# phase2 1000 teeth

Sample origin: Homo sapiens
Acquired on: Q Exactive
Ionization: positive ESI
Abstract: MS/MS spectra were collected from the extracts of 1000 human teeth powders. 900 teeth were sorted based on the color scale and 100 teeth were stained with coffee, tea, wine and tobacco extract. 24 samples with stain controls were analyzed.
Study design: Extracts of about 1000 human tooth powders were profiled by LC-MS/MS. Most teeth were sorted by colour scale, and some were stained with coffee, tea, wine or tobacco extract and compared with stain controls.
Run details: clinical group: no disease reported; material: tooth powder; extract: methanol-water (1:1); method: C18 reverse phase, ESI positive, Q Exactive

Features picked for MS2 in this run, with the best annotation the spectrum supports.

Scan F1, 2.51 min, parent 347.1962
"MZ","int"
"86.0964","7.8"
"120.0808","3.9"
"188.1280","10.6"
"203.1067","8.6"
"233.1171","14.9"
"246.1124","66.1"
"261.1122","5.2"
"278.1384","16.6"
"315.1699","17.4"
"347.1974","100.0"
Ion formula probably C19H27N2O4+.
Peak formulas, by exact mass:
- m/z 86.0964 C5H12N+
- m/z 120.0808 C8H10N+
- m/z 188.1280 C9H18NO3+ loss of C10H9NO
- m/z 203.1067 C13H15O2+ loss of C6H12N2O2
- m/z 233.1171 C14H17O3+ loss of C5H10N2O
- m/z 246.1124 C14H16NO3+ loss of C5H11NO
- m/z 261.1122 C15H17O4+ loss of C4H10N2
- m/z 278.1384 C15H20NO4+ loss of C4H7N
- m/z 315.1699 C18H23N2O3+ loss of CH4O
- m/z 347.1974 precursor

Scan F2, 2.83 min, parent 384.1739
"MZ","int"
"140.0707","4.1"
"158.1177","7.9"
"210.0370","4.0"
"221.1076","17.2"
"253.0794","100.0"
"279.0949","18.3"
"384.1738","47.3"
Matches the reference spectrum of Quetiapine. Formula C21H25N3O2S, ion [M+H]+, structure N1=C(N2CCN(CCOCCO)CC2)c2ccccc2Sc2ccccc21.
Peak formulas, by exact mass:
- m/z 158.1177 C8H16NO2+
- m/z 210.0370 C13H8NS+ from *C1=Nc2ccccc2Sc2ccccc21
- m/z 221.1076 C15H13N2+ loss of C6H13NO2S
- m/z 253.0794 C15H13N2S+ loss of C6H13NO2
- m/z 279.0949 C17H15N2S+ loss of C4H11NO2
- m/z 384.1738 precursor

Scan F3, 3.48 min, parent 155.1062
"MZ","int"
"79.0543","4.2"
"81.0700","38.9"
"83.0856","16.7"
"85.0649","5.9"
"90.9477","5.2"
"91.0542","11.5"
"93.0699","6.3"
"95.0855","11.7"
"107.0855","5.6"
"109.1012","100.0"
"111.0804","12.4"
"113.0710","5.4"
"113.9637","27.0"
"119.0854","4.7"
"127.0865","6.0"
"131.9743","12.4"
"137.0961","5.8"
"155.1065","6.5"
The ion is C9H15O2+.
Peak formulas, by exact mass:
- m/z 79.0543 C6H7+ loss of C3H8O2
- m/z 81.0700 C6H9+ loss of C3H6O2
- m/z 83.0856 C6H11+ loss of C3H4O2
- m/z 85.0649 C5H9O+ loss of C4H6O
- m/z 91.0542 C7H7+ loss of C2H8O2
- m/z 93.0699 C7H9+ loss of C2H6O2
- m/z 95.0855 C7H11+ loss of C2H4O2
- m/z 107.0855 C8H11+ loss of CH4O2
- m/z 109.1012 C8H13+ loss of CH2O2
- m/z 111.0804 C7H11O+ loss of C2H4O
- m/z 119.0854 C9H11+ loss of 2 H2O
- m/z 137.0961 C9H13O+ loss of H2O
- m/z 155.1065 precursor

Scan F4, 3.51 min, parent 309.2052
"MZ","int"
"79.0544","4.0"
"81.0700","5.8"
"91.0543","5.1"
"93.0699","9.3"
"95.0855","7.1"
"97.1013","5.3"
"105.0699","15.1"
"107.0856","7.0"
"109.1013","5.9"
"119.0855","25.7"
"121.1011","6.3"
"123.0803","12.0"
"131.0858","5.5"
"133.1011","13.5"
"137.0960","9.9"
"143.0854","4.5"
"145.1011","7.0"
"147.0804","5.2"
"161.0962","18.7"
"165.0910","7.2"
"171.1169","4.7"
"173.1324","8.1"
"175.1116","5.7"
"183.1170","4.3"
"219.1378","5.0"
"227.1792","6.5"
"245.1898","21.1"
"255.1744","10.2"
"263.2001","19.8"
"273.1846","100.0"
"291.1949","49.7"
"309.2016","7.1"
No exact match. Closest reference: FA 18:2;O3 ([M+H-H2O]+ 311.2217), shifted by -2.0157 (-H2). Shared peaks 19, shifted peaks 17. Ion formula C18H29O4+. The scaffold is a hypothesis.
Peak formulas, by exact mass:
- m/z 79.0544 C6H7+
- m/z 81.0700 C6H9+
- m/z 91.0543 C7H7+
- m/z 93.0699 C7H9+
- m/z 95.0855 C7H11+
- m/z 97.1013 C7H13+
- m/z 105.0699 C8H9+
- m/z 107.0856 C8H11+
- m/z 109.1013 C8H13+
- m/z 119.0855 C9H11+ loss of C9H18O4
- m/z 121.1011 C9H13+ loss of C9H16O4
- m/z 123.0803 C8H11O+ loss of C10H18O3
- m/z 131.0858 C10H11+ loss of C8H18O4
- m/z 133.1011 C10H13+ loss of C8H16O4
- m/z 137.0960 C9H13O+ loss of C9H16O3
- m/z 143.0854 C11H11+ loss of C7H18O4
- m/z 145.1011 C11H13+ loss of C7H16O4
- m/z 147.0804 C10H11O+ loss of C8H18O3
- m/z 161.0962 C11H13O+ loss of C7H16O3
- m/z 173.1324 C13H17+ loss of C5H12O4
- m/z 175.1116 C12H15O+ loss of C6H14O3
- m/z 227.1792 C17H23+ loss of CH6O4
- m/z 255.1744 C18H23O+ loss of 3 H2O
- m/z 273.1846 C18H25O2+ loss of 2 H2O
- m/z 291.1949 C18H27O3+ loss of H2O

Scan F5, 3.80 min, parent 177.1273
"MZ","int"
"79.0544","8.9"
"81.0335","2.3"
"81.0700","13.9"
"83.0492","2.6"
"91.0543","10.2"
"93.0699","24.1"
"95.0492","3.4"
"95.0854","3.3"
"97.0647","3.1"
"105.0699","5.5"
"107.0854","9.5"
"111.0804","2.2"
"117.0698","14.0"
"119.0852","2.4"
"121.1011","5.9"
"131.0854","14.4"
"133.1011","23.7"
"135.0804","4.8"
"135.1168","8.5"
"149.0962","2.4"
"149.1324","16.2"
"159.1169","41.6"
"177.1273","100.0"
The ion is C12H17O+.
Peak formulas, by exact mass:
- m/z 79.0544 C6H7+ loss of C6H10O
- m/z 81.0335 C5H5O+ loss of C7H12
- m/z 81.0700 C6H9+ loss of C6H8O
- m/z 83.0492 C5H7O+ loss of C7H10
- m/z 91.0543 C7H7+ loss of C5H10O
- m/z 93.0699 C7H9+ loss of C5H8O
- m/z 95.0492 C6H7O+ loss of C6H10
- m/z 95.0854 C7H11+ loss of C5H6O
- m/z 97.0647 C6H9O+ loss of C6H8
- m/z 105.0699 C8H9+ loss of C4H8O
- m/z 107.0854 C8H11+ loss of C4H6O
- m/z 111.0804 C7H11O+ loss of C5H6
- m/z 117.0698 C9H9+ loss of C3H8O
- m/z 119.0852 C9H11+ loss of C3H6O
- m/z 121.1011 C9H13+ loss of C3H4O
- m/z 131.0854 C10H11+ loss of C2H6O
- m/z 133.1011 C10H13+ loss of C2H4O
- m/z 135.0804 C9H11O+ loss of C3H6
- m/z 135.1168 C10H15+ loss of C2H2O
- m/z 149.0962 C10H13O+ loss of C2H4
- m/z 149.1324 C11H17+ loss of CO
- m/z 159.1169 C12H15+ loss of H2O
- m/z 177.1273 precursor
